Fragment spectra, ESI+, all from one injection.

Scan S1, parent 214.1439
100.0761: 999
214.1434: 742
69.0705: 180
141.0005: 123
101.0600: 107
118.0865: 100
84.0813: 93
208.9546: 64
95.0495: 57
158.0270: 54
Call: The ion is C11H20NO3+. Eluted at 0.9 min.
Peak assignments: 69.0705 C5H9+; 84.0813 C5H10N+; 95.0495 C6H7O+; 100.0761 C5H10NO+; 101.0600 C5H9O2+; 118.0865 C5H12NO2+ (loss of C6H8O); 214.1434 C11H20NO3+ (precursor)

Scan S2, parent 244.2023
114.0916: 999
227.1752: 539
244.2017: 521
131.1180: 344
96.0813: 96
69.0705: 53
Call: The ion is C12H26N3O2+. Eluted at 1.0 min.
Peak assignments: 69.0705 C5H9+; 96.0813 C6H10N+; 114.0916 C6H12NO+; 131.1180 C6H15N2O+; 227.1752 C12H23N2O2+ (loss of NH3); 244.2017 C12H26N3O2+ (precursor)

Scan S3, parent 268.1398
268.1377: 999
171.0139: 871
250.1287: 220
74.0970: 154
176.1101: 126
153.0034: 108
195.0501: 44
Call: No confident match or formula. Eluted at 1.0 min.

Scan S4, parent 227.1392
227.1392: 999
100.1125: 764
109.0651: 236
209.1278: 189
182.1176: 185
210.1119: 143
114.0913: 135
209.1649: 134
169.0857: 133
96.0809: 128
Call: The ion is C11H19N2O3+. Eluted at 1.1 min.
Peak assignments: 96.0809 C6H10N+; 100.1125 C6H14N+; 109.0651 C7H9O+; 114.0913 C6H12NO+; 169.0857 C9H13O3+ (loss of C2H6N2); 182.1176 C10H16NO2+ (loss of CH3NO); 227.1392 C11H19N2O3+ (precursor)

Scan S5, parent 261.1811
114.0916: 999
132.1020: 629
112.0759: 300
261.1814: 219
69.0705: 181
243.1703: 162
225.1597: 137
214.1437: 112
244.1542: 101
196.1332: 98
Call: Likely formula C12H24N2O4 ([M+H]+, ion C12H25N2O4+). Eluted at 1.1 min.
Peak assignments: 69.0705 C5H9+; 112.0759 C6H10NO+; 114.0916 C6H12NO+; 132.1020 C6H14NO2+; 196.1332 C11H18NO2+ (loss of CH7NO2); 214.1437 C11H20NO3+ (loss of CH5NO); 225.1597 C12H21N2O2+ (loss of 2 H2O); 243.1703 C12H23N2O3+ (loss of H2O); 244.1542 C12H22NO4+ (loss of NH3); 261.1814 C12H25N2O4+ (precursor)

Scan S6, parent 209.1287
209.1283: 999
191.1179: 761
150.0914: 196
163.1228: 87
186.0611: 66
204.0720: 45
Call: The ion is C11H17N2O2+. Eluted at 1.1 min.
Peak assignments: 150.0914 C9H12NO+ (loss of C2H5NO); 163.1228 C10H15N2+ (loss of CH2O2); 191.1179 C11H15N2O+ (loss of H2O); 209.1283 C11H17N2O2+ (precursor)

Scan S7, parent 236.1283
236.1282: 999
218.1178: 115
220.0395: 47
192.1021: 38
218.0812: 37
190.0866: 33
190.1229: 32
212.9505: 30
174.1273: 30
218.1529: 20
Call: The ion is C13H18NO3+. Eluted at 1.1 min.
Peak assignments: 174.1273 C12H16N+ (loss of CH2O3); 190.0866 C11H12NO2+ (loss of C2H6O); 190.1229 C12H16NO+ (loss of CH2O2); 192.1021 C11H14NO2+ (loss of C2H4O); 218.1178 C13H16NO2+ (loss of H2O); 236.1282 C13H18NO3+ (precursor)

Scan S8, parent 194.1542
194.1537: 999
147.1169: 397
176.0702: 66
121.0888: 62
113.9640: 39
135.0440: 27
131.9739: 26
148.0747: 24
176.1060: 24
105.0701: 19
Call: The ion is C12H20NO+. Eluted at 1.1 min.
Peak assignments: 105.0701 C8H9+ (loss of C4H11NO); 121.0888 C8H11N+•; 147.1169 C11H15+ (loss of CH5NO); 194.1537 C12H20NO+ (precursor)

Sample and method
Source given for the study: environmental samples
Acquired on: Q Exactive
Run details: method: LC-MS/MS positive mode, Q Exactive; setting: shipboard incubation experiment; material: seawater dissolved organic matter (PPL extract)
Study: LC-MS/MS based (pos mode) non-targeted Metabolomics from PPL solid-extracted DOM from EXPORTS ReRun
Keywords: dom, EXPORTS, Marine Metabolomics
MassIVE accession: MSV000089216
